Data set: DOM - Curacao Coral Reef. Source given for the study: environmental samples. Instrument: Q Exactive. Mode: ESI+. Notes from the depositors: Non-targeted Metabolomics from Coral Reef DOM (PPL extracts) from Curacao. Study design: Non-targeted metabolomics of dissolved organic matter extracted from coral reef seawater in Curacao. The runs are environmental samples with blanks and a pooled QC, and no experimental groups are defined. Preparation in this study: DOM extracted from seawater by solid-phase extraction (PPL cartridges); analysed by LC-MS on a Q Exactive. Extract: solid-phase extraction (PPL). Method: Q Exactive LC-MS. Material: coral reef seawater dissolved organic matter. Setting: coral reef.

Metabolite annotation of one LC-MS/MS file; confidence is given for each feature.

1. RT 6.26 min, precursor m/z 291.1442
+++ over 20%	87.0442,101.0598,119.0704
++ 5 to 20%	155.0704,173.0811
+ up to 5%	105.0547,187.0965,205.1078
Likely formula C13H22O7 ([M+H]+, ion C13H23O7+). Confidence 0.99.
Peaks: 205.1078 C9H17O5+ (C4H6O2 lost); 173.0811 C8H13O4+; 155.0704 C8H11O3+; 119.0704 C5H11O3+; 105.0547 C4H9O3+; 101.0598 C5H9O2+; 87.0442 C4H7O2+
Chance of each structure for C13H22O7 [M+H]+: COC(=O)CC(C)OC(=O)CC(C)OC(=O)CC(C)O 0.34; something else 0.66

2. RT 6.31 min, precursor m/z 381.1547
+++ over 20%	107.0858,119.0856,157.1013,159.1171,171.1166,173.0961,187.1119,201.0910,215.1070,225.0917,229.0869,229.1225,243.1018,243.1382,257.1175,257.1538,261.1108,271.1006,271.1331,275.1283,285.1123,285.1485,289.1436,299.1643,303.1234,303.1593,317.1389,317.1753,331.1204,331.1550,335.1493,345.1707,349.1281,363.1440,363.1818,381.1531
The ion is C19H25O8+. Confidence 1.00.
Peaks: 381.1531 C19H25O8+ (precursor); 363.1440 C19H23O7+ (H2O lost); 349.1281 C18H21O7+ (CH4O lost); 335.1493 C18H23O6+ (CH2O2 lost); 317.1389 C18H21O5+ (CH2O2 + H2O lost); 303.1593 C18H23O4+ (CH2O4 lost); 303.1234 C17H19O5+ (C2H6O3 lost); 289.1436 C17H21O4+ (C2H4O4 lost); 285.1485 C18H21O3+ (CH4O5 lost); 285.1123 C17H17O4+ (C2H8O4 lost); 275.1283 C16H19O4+; 271.1331 C17H19O3+; 257.1538 C17H21O2+; 257.1175 C16H17O3+; 243.1382 C16H19O2+; 243.1018 C15H15O3+; 229.1225 C15H17O2+; 229.0869 C14H13O3+; 215.1070 C14H15O2+; 201.0910 C13H13O2+; 187.1119 C13H15O+; 173.0961 C12H13O+; 171.1166 C13H15+; 159.1171 C12H15+; 157.1013 C12H13+; 119.0856 C9H11+; 107.0858 C8H11+

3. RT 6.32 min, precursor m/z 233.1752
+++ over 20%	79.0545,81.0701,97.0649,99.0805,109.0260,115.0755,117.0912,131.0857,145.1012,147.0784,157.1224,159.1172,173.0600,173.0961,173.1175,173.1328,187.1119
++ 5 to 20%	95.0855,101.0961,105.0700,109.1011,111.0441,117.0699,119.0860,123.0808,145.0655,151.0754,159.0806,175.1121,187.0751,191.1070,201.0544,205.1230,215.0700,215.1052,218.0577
The ion is C12H25O4+. Confidence 0.99.
Peaks: 173.1175 C9H17O3+ (C3H8O lost); 157.1224 C9H17O2+ (C3H8O2 lost); 145.1012 C11H13+ (CH12O4 lost); 131.0857 C10H11+; 123.0808 C8H11O+; 119.0860 C9H11+; 117.0912 C6H13O2+; 117.0699 C9H9+; 115.0755 C6H11O2+; 111.0441 C6H7O2+; 109.1011 C8H13+; 105.0700 C8H9+; 101.0961 C6H13O+; 99.0805 C6H11O+; 97.0649 C6H9O+; 95.0855 C7H11+; 81.0701 C6H9+; 79.0545 C6H7+

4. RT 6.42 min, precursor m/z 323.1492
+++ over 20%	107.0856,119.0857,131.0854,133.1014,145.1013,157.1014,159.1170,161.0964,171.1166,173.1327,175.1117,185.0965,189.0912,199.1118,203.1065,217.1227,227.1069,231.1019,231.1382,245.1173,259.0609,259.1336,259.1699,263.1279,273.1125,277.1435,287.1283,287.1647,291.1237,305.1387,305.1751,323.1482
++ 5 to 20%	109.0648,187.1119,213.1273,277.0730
The ion is C17H23O6+. Confidence 1.00.
Peaks: 323.1482 C17H23O6+ (precursor); 305.1387 C17H21O5+ (H2O lost); 291.1237 C16H19O5+ (CH4O lost); 287.1283 C17H19O4+ (2 H2O lost); 277.1435 C16H21O4+ (CH2O2 lost); 273.1125 C16H17O4+ (CH6O2 lost); 263.1279 C15H19O4+ (C2H4O2 lost); 259.1336 C16H19O3+ (CH2O2 + H2O lost); 245.1173 C15H17O3+ (C2H6O3 lost); 231.1382 C15H19O2+ (C2H4O4 lost); 231.1019 C14H15O3+ (C3H8O3 lost); 227.1069 C15H15O2+ (C2H8O4 lost); 217.1227 C14H17O2+; 213.1273 C15H17O+; 203.1065 C13H15O2+; 199.1118 C14H15O+; 189.0912 C12H13O2+; 187.1119 C13H15O+; 185.0965 C13H13O+; 175.1117 C12H15O+; 173.1327 C13H17+; 171.1166 C13H15+; 161.0964 C11H13O+; 159.1170 C12H15+; 157.1014 C12H13+; 145.1013 C11H13+; 133.1014 C10H13+; 131.0854 C10H11+; 119.0857 C9H11+; 109.0648 C7H9O+; 107.0856 C8H11+

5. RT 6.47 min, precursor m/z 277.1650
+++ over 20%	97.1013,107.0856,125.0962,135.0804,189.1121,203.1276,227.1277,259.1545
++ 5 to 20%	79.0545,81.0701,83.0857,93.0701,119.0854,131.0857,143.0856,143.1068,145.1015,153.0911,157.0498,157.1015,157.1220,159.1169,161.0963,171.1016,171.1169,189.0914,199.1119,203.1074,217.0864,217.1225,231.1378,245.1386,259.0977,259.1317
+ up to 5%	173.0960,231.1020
Likely formula C13H24O6 ([M+H]+, ion C13H25O6+). Confidence 0.99.
Peaks: 259.1545 C13H23O5+ (H2O lost); 245.1386 C12H21O5+ (CH4O lost); 227.1277 C12H19O4+ (CH6O2 lost); 203.1276 C10H19O4+ (C3H6O2 lost); 189.1121 C9H17O4+ (C4H8O2 lost); 189.0914 C12H13O2+ (CH12O4 lost); 173.0960 C12H13O+; 171.1016 C9H15O3+; 161.0963 C11H13O+; 159.1169 C12H15+; 157.1220 C9H17O2+; 157.1015 C12H13+; 145.1015 C11H13+; 143.1068 C8H15O2+; 143.0856 C11H11+; 135.0804 C9H11O+; 131.0857 C10H11+; 125.0962 C8H13O+; 119.0854 C9H11+; 107.0856 C8H11+; 97.1013 C7H13+; 93.0701 C7H9+; 83.0857 C6H11+; 81.0701 C6H9+; 79.0545 C6H7+
Chance of each structure for C13H24O6 [M+H]+: 9-O-(2,3-dihydroxypropyl) 1-O-methyl nonanedioate, COC(=O)CCCCCCCC(=O)OCC(O)CO (in silico) 0.07; something else 0.93

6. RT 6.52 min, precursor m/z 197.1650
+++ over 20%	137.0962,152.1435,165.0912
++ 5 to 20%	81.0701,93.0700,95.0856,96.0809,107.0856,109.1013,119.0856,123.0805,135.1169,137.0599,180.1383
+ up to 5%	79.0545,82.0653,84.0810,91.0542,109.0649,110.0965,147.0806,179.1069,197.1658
The ion is C11H21N2O+. Confidence 0.99.
Peaks: 197.1658 C11H21N2O+ (precursor); 180.1383 C11H18NO+ (NH3 lost); 152.1435 C10H18N+ (CH3NO lost); 137.0962 C9H13O+ (C2H8N2 lost); 135.1169 C10H15+ (CH6N2O lost); 123.0805 C8H11O+ (C3H10N2 lost); 119.0856 C9H11+ (C2H10N2O lost); 109.1013 C8H13+ (C3H8N2O lost); 107.0856 C8H11+ (C3H10N2O lost); 96.0809 C6H10N+; 95.0856 C7H11+; 93.0700 C7H9+; 82.0653 C5H8N+; 81.0701 C6H9+; 79.0545 C6H7+

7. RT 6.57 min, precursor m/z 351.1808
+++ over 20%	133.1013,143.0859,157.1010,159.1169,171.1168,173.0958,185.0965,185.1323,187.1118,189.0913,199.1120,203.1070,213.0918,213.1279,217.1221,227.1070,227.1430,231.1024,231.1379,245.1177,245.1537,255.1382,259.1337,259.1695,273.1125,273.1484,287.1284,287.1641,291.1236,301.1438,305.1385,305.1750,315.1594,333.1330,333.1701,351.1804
Likely formula C19H26O6 ([M+H]+, ion C19H27O6+). Confidence 0.90.
Peaks: 351.1804 C19H27O6+ (precursor); 333.1701 C19H25O5+ (H2O lost); 315.1594 C19H23O4+ (2 H2O lost); 305.1750 C18H25O4+ (CH2O2 lost); 305.1385 C17H21O5+ (C2H6O lost); 301.1438 C18H21O4+ (CH6O2 lost); 291.1236 C16H19O5+ (C3H8O lost); 287.1641 C18H23O3+ (CH2O2 + H2O lost); 287.1284 C17H19O4+ (C2H8O2 lost); 273.1484 C17H21O3+ (C2H6O3 lost); 273.1125 C16H17O4+ (C3H10O2 lost); 259.1695 C17H23O2+ (C2H4O4 lost); 259.1337 C16H19O3+ (C3H8O3 lost); 255.1382 C17H19O2+ (C2H8O4 lost); 245.1537 C16H21O2+; 245.1177 C15H17O3+; 231.1379 C15H19O2+; 231.1024 C14H15O3+; 227.1430 C16H19O+; 217.1221 C14H17O2+; 213.1279 C15H17O+; 203.1070 C13H15O2+; 199.1120 C14H15O+; 189.0913 C12H13O2+; 187.1118 C13H15O+; 185.1323 C14H17+; 185.0965 C13H13O+; 173.0958 C12H13O+; 171.1168 C13H15+; 159.1169 C12H15+; 157.1010 C12H13+; 143.0859 C11H11+; 133.1013 C10H13+

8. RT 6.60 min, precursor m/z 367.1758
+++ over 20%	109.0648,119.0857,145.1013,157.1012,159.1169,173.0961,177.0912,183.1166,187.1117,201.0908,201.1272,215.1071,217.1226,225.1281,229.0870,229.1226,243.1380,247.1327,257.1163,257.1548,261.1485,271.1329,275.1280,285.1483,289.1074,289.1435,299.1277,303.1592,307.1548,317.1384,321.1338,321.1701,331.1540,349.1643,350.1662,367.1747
The ion is C19H27O7+. Confidence 1.00.
Peaks: 367.1747 C19H27O7+ (precursor); 349.1643 C19H25O6+ (H2O lost); 331.1540 C19H23O5+ (2 H2O lost); 321.1701 C18H25O5+ (CH2O2 lost); 321.1338 C17H21O6+ (C2H6O lost); 317.1384 C18H21O5+ (CH6O2 lost); 307.1548 C17H23O5+ (C2H4O2 lost); 303.1592 C18H23O4+ (CH2O2 + H2O lost); 299.1277 C18H19O4+ (CH8O3 lost); 289.1435 C17H21O4+ (C2H6O3 lost); 289.1074 C16H17O5+ (C3H10O2 lost); 285.1483 C18H21O3+ (CH6O4 lost); 275.1280 C16H19O4+ (C3H8O3 lost); 271.1329 C17H19O3+ (C2H8O4 lost); 261.1485 C16H21O3+; 257.1163 C16H17O3+; 247.1327 C15H19O3+; 243.1380 C16H19O2+; 229.1226 C15H17O2+; 225.1281 C16H17O+; 217.1226 C14H17O2+; 215.1071 C14H15O2+; 201.1272 C14H17O+; 201.0908 C13H13O2+; 187.1117 C13H15O+; 183.1166 C14H15+; 177.0912 C11H13O2+; 173.0961 C12H13O+; 159.1169 C12H15+; 157.1012 C12H13+; 145.1013 C11H13+; 119.0857 C9H11+; 109.0648 C7H9O+

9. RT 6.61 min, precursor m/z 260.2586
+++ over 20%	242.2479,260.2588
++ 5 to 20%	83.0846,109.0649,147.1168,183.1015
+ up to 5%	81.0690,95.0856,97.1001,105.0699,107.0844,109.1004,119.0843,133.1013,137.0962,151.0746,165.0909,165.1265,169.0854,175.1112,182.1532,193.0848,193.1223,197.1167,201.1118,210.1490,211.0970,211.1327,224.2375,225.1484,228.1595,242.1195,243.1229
Likely formula C15H33NO2 ([M+H]+, ion C15H34NO2+). Confidence 0.93.
Peaks: 260.2588 C15H34NO2+ (precursor); 242.2479 C15H32NO+ (H2O lost); 224.2375 C15H30N+ (2 H2O lost); 95.0856 C7H11+; 83.0846 C6H11+

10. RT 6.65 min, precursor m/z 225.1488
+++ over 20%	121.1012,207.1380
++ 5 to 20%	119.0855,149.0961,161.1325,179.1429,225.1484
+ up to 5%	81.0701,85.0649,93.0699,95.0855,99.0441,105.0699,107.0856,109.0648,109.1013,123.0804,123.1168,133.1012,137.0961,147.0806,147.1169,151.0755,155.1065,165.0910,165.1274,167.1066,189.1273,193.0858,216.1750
Level 3: related to the [M+H]+ ion of 2-Methyl-3-methoxy-4-phenylbutyric acid, COC(Cc1ccccc1)C(C)C(=O)O, with +CH4 (+16.0313 Da). Ion C13H21O3+, neutral C13H20O3. Treat the relationship as a lead only.
Peaks: 225.1484 C13H21O3+ (precursor); 207.1380 C13H19O2+ (H2O lost); 189.1273 C13H17O+ (2 H2O lost); 179.1429 C12H19O+ (CH2O2 lost); 167.1066 C10H15O2+ (C3H6O lost); 165.1274 C11H17O+ (C2H4O2 lost); 165.0910 C10H13O2+ (C3H8O lost); 161.1325 C12H17+ (CH2O2 + H2O lost); 149.0961 C10H13O+ (C3H8O2 lost); 147.1169 C11H15+ (C2H6O3 lost); 147.0806 C10H11O+ (C3H10O2 lost); 133.1012 C10H13+ (C3H8O3 lost); 123.1168 C9H15+; 123.0804 C8H11O+; 121.1012 C9H13+; 119.0855 C9H11+; 109.1013 C8H13+; 107.0856 C8H11+; 105.0699 C8H9+; 95.0855 C7H11+; 93.0699 C7H9+; 85.0649 C5H9O+; 81.0701 C6H9+

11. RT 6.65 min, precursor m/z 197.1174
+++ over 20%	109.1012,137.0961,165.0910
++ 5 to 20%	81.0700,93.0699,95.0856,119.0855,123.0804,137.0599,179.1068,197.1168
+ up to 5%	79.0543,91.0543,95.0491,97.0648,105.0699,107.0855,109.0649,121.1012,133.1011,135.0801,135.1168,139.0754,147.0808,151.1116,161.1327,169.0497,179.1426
The ion is C11H17O3+. Confidence 1.00.
Peaks: 197.1168 C11H17O3+ (precursor); 179.1068 C11H15O2+ (H2O lost); 165.0910 C10H13O2+ (CH4O lost); 137.0961 C9H13O+ (C2H4O2 lost); 137.0599 C8H9O2+ (C3H8O lost); 133.1011 C10H13+ (CH2O2 + H2O lost); 123.0804 C8H11O+ (C3H6O2 lost); 119.0855 C9H11+ (C2H6O3 lost); 109.1012 C8H13+ (C3H4O3 lost); 95.0856 C7H11+; 93.0699 C7H9+; 81.0700 C6H9+

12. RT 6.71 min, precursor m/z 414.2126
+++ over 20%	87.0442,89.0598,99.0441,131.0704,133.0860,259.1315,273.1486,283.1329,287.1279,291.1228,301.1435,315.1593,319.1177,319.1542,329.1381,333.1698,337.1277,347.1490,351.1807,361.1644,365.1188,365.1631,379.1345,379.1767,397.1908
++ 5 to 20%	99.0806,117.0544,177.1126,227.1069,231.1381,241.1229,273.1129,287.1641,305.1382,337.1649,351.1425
Likely formula C20H28O8 ([M+NH4]+, ion C20H32NO8+). Confidence 0.99.
Peaks: 379.1767 C20H27O7+ (H2O + NH3 lost); 361.1644 C20H25O6+ (2 H2O + NH3 lost); 351.1807 C19H27O6+ (CH5NO2 lost); 347.1490 C19H23O6+ (CH9NO2 lost); 337.1649 C18H25O6+ (C2H7NO2 lost); 337.1277 C17H21O7+ (C3H11NO lost); 333.1698 C19H25O5+ (CH7NO3 lost); 329.1381 C19H21O5+ (CH11NO3 lost); 319.1542 C18H23O5+ (C2H9NO3 lost); 319.1177 C17H19O6+ (C3H13NO2 lost); 315.1593 C19H23O4+ (CH9NO4 lost); 305.1382 C17H21O5+; 301.1435 C18H21O4+; 287.1641 C18H23O3+; 287.1279 C17H19O4+; 283.1329 C18H19O3+; 273.1486 C17H21O3+; 231.1381 C15H19O2+; 227.1069 C15H15O2+; 177.1126 C8H17O4+; 133.0860 C6H13O3+; 131.0704 C6H11O3+; 117.0544 C5H9O3+; 99.0806 C6H11O+; 99.0441 C5H7O2+; 89.0598 C4H9O2+; 87.0442 C4H7O2+

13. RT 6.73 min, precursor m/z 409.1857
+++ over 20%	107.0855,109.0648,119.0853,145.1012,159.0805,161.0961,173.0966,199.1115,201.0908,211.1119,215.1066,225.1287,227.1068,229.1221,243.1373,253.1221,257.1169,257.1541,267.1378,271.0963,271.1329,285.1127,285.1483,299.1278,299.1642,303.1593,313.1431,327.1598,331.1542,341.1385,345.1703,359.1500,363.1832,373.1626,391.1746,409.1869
Likely formula C21H28O8 ([M+H]+, ion C21H29O8+). Confidence 0.95.
Peaks: 409.1869 C21H29O8+ (precursor); 391.1746 C21H27O7+ (H2O lost); 359.1500 C20H23O6+ (CH6O2 lost); 345.1703 C20H25O5+ (CH2O2 + H2O lost); 341.1385 C20H21O5+ (CH8O3 lost); 331.1542 C19H23O5+ (C2H6O3 lost); 327.1598 C20H23O4+ (CH6O4 lost); 313.1431 C19H21O4+ (C2H8O4 lost); 303.1593 C18H23O4+; 299.1642 C19H23O3+; 299.1278 C18H19O4+; 285.1483 C18H21O3+; 271.1329 C17H19O3+; 267.1378 C18H19O2+; 257.1541 C17H21O2+; 257.1169 C16H17O3+; 243.1373 C16H19O2+; 229.1221 C15H17O2+; 227.1068 C15H15O2+; 215.1066 C14H15O2+; 211.1119 C15H15O+; 201.0908 C13H13O2+; 199.1115 C14H15O+; 173.0966 C12H13O+; 161.0961 C11H13O+; 159.0805 C11H11O+; 145.1012 C11H13+; 119.0853 C9H11+; 109.0648 C7H9O+; 107.0855 C8H11+

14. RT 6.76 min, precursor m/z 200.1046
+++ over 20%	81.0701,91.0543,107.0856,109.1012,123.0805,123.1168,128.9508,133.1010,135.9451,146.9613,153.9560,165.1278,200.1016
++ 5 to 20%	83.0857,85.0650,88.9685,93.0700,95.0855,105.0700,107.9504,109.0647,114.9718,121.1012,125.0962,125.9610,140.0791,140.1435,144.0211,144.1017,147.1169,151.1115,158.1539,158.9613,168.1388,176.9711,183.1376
Likely formula C11H15NO ([M+Na]+, ion C11H15NNaO+). This ion alone may not settle the call. Confidence 0.90.
Peaks: 151.1115 C10H15O+ (CNNa lost); 147.1169 C11H15+ (NNaO lost); 133.1010 C10H13+ (CH2NNaO lost); 125.0962 C8H13O+ (C3H2NNa lost); 123.1168 C9H15+ (C2NNaO lost); 123.0805 C8H11O+ (C3H4NNa lost); 121.1012 C9H13+ (C2H2NNaO lost); 109.1012 C8H13+ (C3H2NNaO lost); 109.0647 C7H9O+ (C4H6NNa lost); 107.0856 C8H11+ (C3H4NNaO lost); 105.0700 C8H9+ (C3H6NNaO lost); 95.0855 C7H11+; 93.0700 C7H9+; 91.0543 C7H7+; 85.0650 C5H9O+; 83.0857 C6H11+; 81.0701 C6H9+

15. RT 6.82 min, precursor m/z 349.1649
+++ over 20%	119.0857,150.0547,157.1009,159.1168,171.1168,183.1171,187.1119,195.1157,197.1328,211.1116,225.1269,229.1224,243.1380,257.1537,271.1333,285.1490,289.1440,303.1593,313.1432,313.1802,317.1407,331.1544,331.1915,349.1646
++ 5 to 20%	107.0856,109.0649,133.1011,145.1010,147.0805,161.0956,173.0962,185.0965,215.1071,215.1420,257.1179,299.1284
The ion is C19H25O6+. Confidence 1.00.
Peaks: 349.1646 C19H25O6+ (precursor); 331.1544 C19H23O5+ (H2O lost); 313.1432 C19H21O4+ (2 H2O lost); 303.1593 C18H23O4+ (CH2O2 lost); 299.1284 C18H19O4+ (CH6O2 lost); 289.1440 C17H21O4+ (C2H4O2 lost); 285.1490 C18H21O3+ (CH2O2 + H2O lost); 271.1333 C17H19O3+ (C2H6O3 lost); 257.1537 C17H21O2+ (C2H4O4 lost); 257.1179 C16H17O3+ (C3H8O3 lost); 243.1380 C16H19O2+; 229.1224 C15H17O2+; 225.1269 C16H17O+; 215.1071 C14H15O2+; 211.1116 C15H15O+; 197.1328 C15H17+; 187.1119 C13H15O+; 185.0965 C13H13O+; 183.1171 C14H15+; 173.0962 C12H13O+; 171.1168 C13H15+; 161.0956 C11H13O+; 159.1168 C12H15+; 157.1009 C12H13+; 147.0805 C10H11O+; 145.1010 C11H13+; 133.1011 C10H13+; 119.0857 C9H11+; 109.0649 C7H9O+; 107.0856 C8H11+

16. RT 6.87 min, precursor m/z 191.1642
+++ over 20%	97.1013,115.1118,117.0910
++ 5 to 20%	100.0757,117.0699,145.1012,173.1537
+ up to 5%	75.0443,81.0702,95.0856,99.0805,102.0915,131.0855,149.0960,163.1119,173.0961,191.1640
Likely formula C10H22O3 ([M+H]+, ion C10H23O3+). Likely class: Organooxygen compounds. Confidence 0.97.
Peaks: 191.1640 C10H23O3+ (precursor); 173.1537 C10H21O2+ (H2O lost); 117.0910 C6H13O2+ (C4H10O lost); 115.1118 C7H15O+ (C3H8O2 lost); 97.1013 C7H13+ (C3H10O3 lost)
Chance of each structure for C10H22O3 [M+H]+: 1-(1-butoxypropan-2-yloxy)propan-2-ol, CCCCOCC(C)OCC(C)O 0.22; something else 0.78

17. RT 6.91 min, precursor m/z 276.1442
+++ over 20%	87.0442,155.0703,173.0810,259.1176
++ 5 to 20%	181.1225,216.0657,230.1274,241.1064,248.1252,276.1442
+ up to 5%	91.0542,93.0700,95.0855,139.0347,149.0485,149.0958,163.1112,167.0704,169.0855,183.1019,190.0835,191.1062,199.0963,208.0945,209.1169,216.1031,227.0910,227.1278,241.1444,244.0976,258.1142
The ion is C12H22NO6+. Confidence 1.00.
Peaks: 276.1442 C12H22NO6+ (precursor); 259.1176 C12H19O6+ (NH3 lost); 241.1064 C12H17O5+ (H2O + NH3 lost); 181.1225 C11H17O2+ (CH5NO4 lost); 173.0810 C8H13O4+; 155.0703 C8H11O3+; 87.0442 C4H7O2+

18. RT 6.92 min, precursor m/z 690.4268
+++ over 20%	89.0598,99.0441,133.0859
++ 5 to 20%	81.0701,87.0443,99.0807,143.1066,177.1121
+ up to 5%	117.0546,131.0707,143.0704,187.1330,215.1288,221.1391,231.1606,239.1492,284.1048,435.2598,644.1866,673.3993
Likely formula C31H60O15 ([M+NH4]+, ion C31H64NO15+). Likely class: Organooxygen compounds. Confidence 0.99.
Peaks: 187.1330 C10H19O3+; 177.1121 C8H17O4+; 143.1066 C8H15O2+; 133.0859 C6H13O3+; 117.0546 C5H9O3+; 99.0807 C6H11O+; 99.0441 C5H7O2+; 89.0598 C4H9O2+; 87.0443 C4H7O2+; 81.0701 C6H9+
Chance of each structure for C31H60O15 [M+NH4]+: C#CCOCCOCCOCCOCCOCCOCCOCCOCCOCCOCCOCCOCCOCCOCCO 0.19; C=CC(=O)OCCOCCOCCOCCOCCOCCOCCOCCOCCOCCOCCOCCOCCOCC 0.06; something else 0.75
